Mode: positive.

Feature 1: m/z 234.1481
over 50%: 100.1122 [C6H14N+],120.0445 [C7H6NO+]
10 to 50%: 92.0496 [C6H6N+],164.0707 [C9H10NO2+ (loss of C5H10)],234.1492 [precursor]
up to 10%: 110.0602,198.1273
Composition C14H20NO2+; not identified further. Class: Benzene and substituted derivatives. Retention time: 1.9 min.

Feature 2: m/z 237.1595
over 50%: 100.1122 [C6H14N+],120.0446 [C7H6NO+],164.0708 [C9H10NO2+ (loss of C4H11N)]
10 to 50%: 92.0495 [C6H6N+]
up to 10%: 101.1152,110.0602,121.0477,165.0737,237.1599 [precursor]
[M+H]+ of Procaine (C13H20N2O2); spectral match. CCN(CC)CCOC(=O)c1ccc(N)cc1 Stereochemistry is not determined. (Benzenoids / Benzene and substituted derivatives). Retention time: 1.9 min.

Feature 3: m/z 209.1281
over 50%: 120.0448 [C7H6NO+ (loss of C4H11NO)]
10 to 50%: 72.0808 [C4H10N+],92.0496 [C6H6N+],164.0708 [C9H10NO2+ (loss of C2H7N)]
up to 10%: 65.0391 [C5H5+],110.0598,121.0480
Composition C11H17N2O2+; not identified further. Class: Benzene and substituted derivatives. Retention time: 1.9 min.

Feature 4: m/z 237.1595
over 50%: 100.1122 [C6H14N+],120.0447 [C7H6NO+]
10 to 50%: 92.0496 [C6H6N+],164.0708 [C9H10NO2+ (loss of C4H11N)]
up to 10%: 101.1156,121.0478,165.0739,237.1600 [precursor]
C13H20N2O2, seen as [M+H]+. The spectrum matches Procaine, CCN(CC)CCOC(=O)c1ccc(N)cc1 (MSI level 2). (Benzenoids > Benzene and substituted derivatives). Retention time: 1.9 min.

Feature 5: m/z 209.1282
over 50%: 120.0444 [C7H6NO+ (loss of C4H11NO)]
10 to 50%: 92.0499 [C6H6N+],164.0704 [C9H10NO2+ (loss of C2H7N)]
up to 10%: 65.0397,72.0811 [C4H10N+],110.0596 [C6H8NO+ (loss of C5H9NO)],121.0475,130.1592
Composition C11H17N2O2+; not identified further. Class: Benzene and substituted derivatives. Retention time: 2.0 min.

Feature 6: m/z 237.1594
over 50%: 100.1123 [C6H14N+],120.0447 [C7H6NO+]
10 to 50%: 92.0496 [C6H6N+],164.0709 [C9H10NO2+ (loss of C4H11N)]
up to 10%: 101.1156,121.0478,165.0739,237.1599 [precursor]
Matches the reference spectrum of Procaine. Formula C13H20N2O2, ion [M+H]+, structure CCN(CC)CCOC(=O)c1ccc(N)cc1. Class: Benzenoids > Benzene and substituted derivatives. Retention time: 2.0 min.

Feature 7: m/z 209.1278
over 50%: 120.0447 [C7H6NO+ (loss of C4H11NO)]
10 to 50%: 92.0501 [C6H6N+],164.0712 [C9H10NO2+ (loss of C2H7N)]
up to 10%: 65.0397,72.0810 [C4H10N+],110.0604 [C6H8NO+ (loss of C5H9NO)],121.0483,130.1593
Composition C11H17N2O2+; not identified further. Class: Benzene and substituted derivatives. Retention time: 2.0 min.

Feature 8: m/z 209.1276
over 50%: 120.0445 [C7H6NO+ (loss of C4H11NO)]
10 to 50%: 92.0494 [C6H6N+],164.0707 [C9H10NO2+ (loss of C2H7N)]
up to 10%: 65.0392,72.0808 [C4H10N+],110.0604 [C6H8NO+ (loss of C5H9NO)],121.0473
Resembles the [M+H]+ spectrum of Procaine (CCN(CC)CCOC(=O)c1ccc(N)cc1, m/z 237.1598); the precursor differs by -C2H4. (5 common, 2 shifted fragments) Likely C11H16N2O2, observed as [M+H]+. The scaffold is a hypothesis. Retention time: 2.0 min.

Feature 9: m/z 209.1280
over 50%: 120.0444 [C7H6NO+ (loss of C4H11NO)]
10 to 50%: 92.0489 [C6H6N+],164.0710 [C9H10NO2+ (loss of C2H7N)]
up to 10%: 65.0388,72.0809 [C4H10N+],110.0604,121.0474,130.1594
Composition C11H17N2O2+; not identified further. Class: Benzene and substituted derivatives. Retention time: 2.0 min.

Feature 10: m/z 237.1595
over 50%: 100.1123 [C6H14N+],120.0446 [C7H6NO+]
10 to 50%: 92.0495 [C6H6N+],164.0709 [C9H10NO2+ (loss of C4H11N)]
up to 10%: 101.1154,121.0477,165.0742,237.1599 [precursor]
[M+H]+, C13H20N2O2, CCN(CC)CCOC(=O)c1ccc(N)cc1, Procaine [level 2] Stereochemistry is not determined. Belongs to Benzene and substituted derivatives. Retention time: 2.0 min.

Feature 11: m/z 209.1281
over 50%: 120.0447 [C7H6NO+ (loss of C4H11NO)]
10 to 50%: 72.0810 [C4H10N+],92.0498 [C6H6N+]
up to 10%: 65.0385,121.0479,130.1600,164.0717
Composition C11H17N2O2+; not identified further. Class: Benzene and substituted derivatives. Retention time: 2.0 min.

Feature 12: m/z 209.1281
over 50%: 120.0444 [C7H6NO+ (loss of C4H11NO)]
10 to 50%: 72.0811 [C4H10N+],92.0496 [C6H6N+],164.0695 [C9H10NO2+ (loss of C2H7N)]
up to 10%: 65.0391,110.0599,121.0481,130.1586
Composition C11H17N2O2+; not identified further. Class: Benzene and substituted derivatives. Retention time: 2.0 min.

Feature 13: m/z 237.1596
over 50%: 100.1121 [C6H14N+],120.0446 [C7H6NO+],164.0706 [C9H10NO2+ (loss of C4H11N)]
10 to 50%: 92.0496 [C6H6N+]
up to 10%: 101.1153,121.0478,165.0737,237.1595 [precursor]
Putatively Procaine (C13H20N2O2, [M+H]+): CCN(CC)CCOC(=O)c1ccc(N)cc1. Class: Benzenoids > Benzene and substituted derivatives. Retention time: 2.0 min.

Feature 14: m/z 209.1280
over 50%: 120.0445 [C7H6NO+ (loss of C4H11NO)]
10 to 50%: 92.0495 [C6H6N+],164.0711 [C9H10NO2+ (loss of C2H7N)]
up to 10%: 65.0389,72.0810 [C4H10N+],110.0597,121.0476
Composition C11H17N2O2+; not identified further. Class: Benzene and substituted derivatives. Retention time: 2.0 min.

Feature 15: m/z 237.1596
over 50%: 100.1123 [C6H14N+],120.0447 [C7H6NO+],164.0709 [C9H10NO2+ (loss of C4H11N)]
10 to 50%: 92.0497 [C6H6N+]
up to 10%: 101.1156,121.0478,165.0742,237.1598 [precursor]
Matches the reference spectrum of Procaine. Formula C13H20N2O2, ion [M+H]+, structure Nc1ccc(C(=O)OCCN(CC)CC)cc1. (Benzenoids > Benzene and substituted derivatives). Retention time: 2.1 min.

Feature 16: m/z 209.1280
over 50%: 120.0444 [C7H6NO+ (loss of C4H11NO)]
10 to 50%: 92.0496 [C6H6N+],164.0708 [C9H10NO2+ (loss of C2H7N)]
up to 10%: 65.0394,72.0813 [C4H10N+],110.0602,121.0482,130.1611
Composition C11H17N2O2+; not identified further. Class: Benzene and substituted derivatives. Retention time: 2.1 min.

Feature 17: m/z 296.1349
over 50%: 164.0933 [C7H10N5+]
10 to 50%: 165.0955,296.1351 [precursor]
up to 10%: 120.0431 [C7H6NO+],121.0509 [C5H5N4+],149.0694,162.0774 [C7H8N5+]
N6,N6-Dimethyladenosine, C12H17N5O4, [M+H]+, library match (level 2). SMILES CN(C)c1ncnc2c1ncn2C1OC(CO)C(O)C1O. Compound class: Purine nucleosides. Retention time: 2.1 min.

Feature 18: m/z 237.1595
over 50%: 100.1123 [C6H14N+],120.0447 [C7H6NO+],164.0709 [C9H10NO2+ (loss of C4H11N)]
10 to 50%: 92.0497 [C6H6N+]
up to 10%: 101.1154,110.0602,121.0479,165.0741,237.1601 [precursor]
Procaine, C13H20N2O2, [M+H]+, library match (level 2). SMILES CCN(CC)CCOC(=O)c1ccc(N)cc1. Class: Benzene and substituted derivatives. Retention time: 2.1 min.

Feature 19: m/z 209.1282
over 50%: 120.0443 [C7H6NO+ (loss of C4H11NO)]
10 to 50%: 92.0496 [C6H6N+],164.0705 [C9H10NO2+ (loss of C2H7N)]
up to 10%: 65.0389,72.0808 [C4H10N+],110.0614,121.0481,130.1589
Composition C11H17N2O2+; not identified further. Class: Benzene and substituted derivatives. Retention time: 2.1 min.

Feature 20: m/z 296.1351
over 50%: 164.0932 [C7H10N5+]
10 to 50%: 165.0956,296.1353 [precursor]
up to 10%: 120.0430,121.0509 [C5H5N4+],149.0694,162.0775 [C7H8N5+]
Putatively N6,N6-Dimethyladenosine (C12H17N5O4, [M+H]+): c12ncnc(N(C)C)c1ncn2C1OC(CO)C(O)C1O Regioisomers cannot be ruled out by MS2. Belongs to Nucleosides, nucleotides, and analogues > Purine nucleosides. Retention time: 2.1 min.

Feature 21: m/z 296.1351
over 50%: 164.0935 [C7H10N5+]
10 to 50%: 165.0957,296.1356 [precursor]
up to 10%: 120.0431 [C7H6NO+],121.0508 [C5H5N4+],149.0696 [C8H9N2O+],162.0774 [C7H8N5+]
Level 2: N6,N6-Dimethyladenosine | C12H17N5O4 | [M+H]+ | CN(C)c1ncnc2c1ncn2C1OC(CO)C(O)C1O Stereochemistry is not determined. Belongs to Nucleosides, nucleotides, and analogues / Purine nucleosides. Retention time: 2.1 min.

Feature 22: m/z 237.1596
over 50%: 100.1123 [C6H14N+],120.0447 [C7H6NO+]
10 to 50%: 92.0497 [C6H6N+],164.0710 [C9H10NO2+ (loss of C4H11N)]
up to 10%: 101.1155,110.0601,121.0479,165.0742,237.1599 [precursor]
Putatively Procaine (C13H20N2O2, [M+H]+): CCN(CC)CCOC(=O)c1ccc(N)cc1 Isomers are not excluded. Class: Benzenoids > Benzene and substituted derivatives. Retention time: 2.1 min.

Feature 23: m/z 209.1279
over 50%: 120.0445 [C7H6NO+ (loss of C4H11NO)]
10 to 50%: 72.0814 [C4H10N+],92.0501 [C6H6N+],164.0712 [C9H10NO2+ (loss of C2H7N)]
up to 10%: 110.0597,121.0494
Composition C11H17N2O2+; not identified further. Class: Benzene and substituted derivatives. Retention time: 2.1 min.

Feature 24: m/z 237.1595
over 50%: 100.1122 [C6H14N+],120.0447 [C7H6NO+]
10 to 50%: 92.0496 [C6H6N+],164.0707 [C9H10NO2+ (loss of C4H11N)]
up to 10%: 101.1153,121.0478,165.0738,237.1595 [precursor]
[M+H]+, C13H20N2O2, C(C)N(CC)CCOC(=O)c1ccc(N)cc1, Procaine [level 2] No standard was run, so an isomer is possible. Class: Benzenoids / Benzene and substituted derivatives. Retention time: 2.1 min.

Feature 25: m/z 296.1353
over 50%: 164.0935 [C7H10N5+]
10 to 50%: 165.0960,296.1359 [precursor]
up to 10%: 120.0431 [C7H6NO+],121.0511 [C5H5N4+],149.0701 [C8H9N2O+],162.0776 [C7H8N5+]
[M+H]+ of N6,N6-Dimethyladenosine (C12H17N5O4); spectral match. CN(C)c1ncnc2c1ncn2C1OC(CO)C(O)C1O. Belongs to Nucleosides, nucleotides, and analogues / Purine nucleosides. Retention time: 2.1 min.

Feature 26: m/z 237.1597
over 50%: 100.1123 [C6H14N+],120.0447 [C7H6NO+]
10 to 50%: 92.0497 [C6H6N+],164.0708 [C9H10NO2+ (loss of C4H11N)]
up to 10%: 101.1153,110.0608,121.0478,165.0737,237.1602 [precursor]
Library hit: Procaine; C13H20N2O2; [M+H]+; CCN(CC)CCOC(=O)c1ccc(N)cc1. (Benzene and substituted derivatives). Retention time: 2.1 min.

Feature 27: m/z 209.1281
over 50%: 120.0447 [C7H6NO+ (loss of C4H11NO)]
10 to 50%: 72.0813 [C4H10N+],92.0503 [C6H6N+],164.0710 [C9H10NO2+ (loss of C2H7N)]
up to 10%: 65.0402,110.0610,121.0491,130.1611
Composition C11H17N2O2+; not identified further. Class: Benzene and substituted derivatives. Retention time: 2.1 min.

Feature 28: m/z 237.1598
over 50%: 100.1124 [C6H14N+],120.0447 [C7H6NO+]
10 to 50%: 92.0496 [C6H6N+],164.0708 [C9H10NO2+ (loss of C4H11N)]
up to 10%: 101.1157,121.0480,165.0739,237.1602 [precursor]
C13H20N2O2, seen as [M+H]+. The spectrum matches Procaine, CCN(CC)CCOC(=O)c1ccc(N)cc1 (MSI level 2). Stereochemistry is not determined. (Benzenoids / Benzene and substituted derivatives). Retention time: 2.2 min.

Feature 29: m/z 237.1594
over 50%: 100.1121 [C6H14N+],120.0444 [C7H6NO+]
10 to 50%: 92.0494 [C6H6N+],164.0705 [C9H10NO2+ (loss of C4H11N)]
up to 10%: 101.1153,110.0597,121.0474,165.0741,237.1590 [precursor]
Putatively Procaine (C13H20N2O2, [M+H]+): CCN(CC)CCOC(=O)c1ccc(N)cc1. Compound class: Benzenoids > Benzene and substituted derivatives. Retention time: 2.2 min.

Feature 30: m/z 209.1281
over 50%: 120.0444 [C7H6NO+ (loss of C4H11NO)]
10 to 50%: 92.0497 [C6H6N+],164.0702 [C9H10NO2+ (loss of C2H7N)]
up to 10%: 65.0383,72.0807 [C4H10N+],110.0606,121.0479,130.1590
Composition C11H17N2O2+; not identified further. Class: Benzene and substituted derivatives. Retention time: 2.2 min.

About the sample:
Source: Streptomyces sp. BRA-346
MS platform: ESI-qQTOF Impact II
Run details: dose: 100 uM; medium: A1 medium; treatment: procaine
Study: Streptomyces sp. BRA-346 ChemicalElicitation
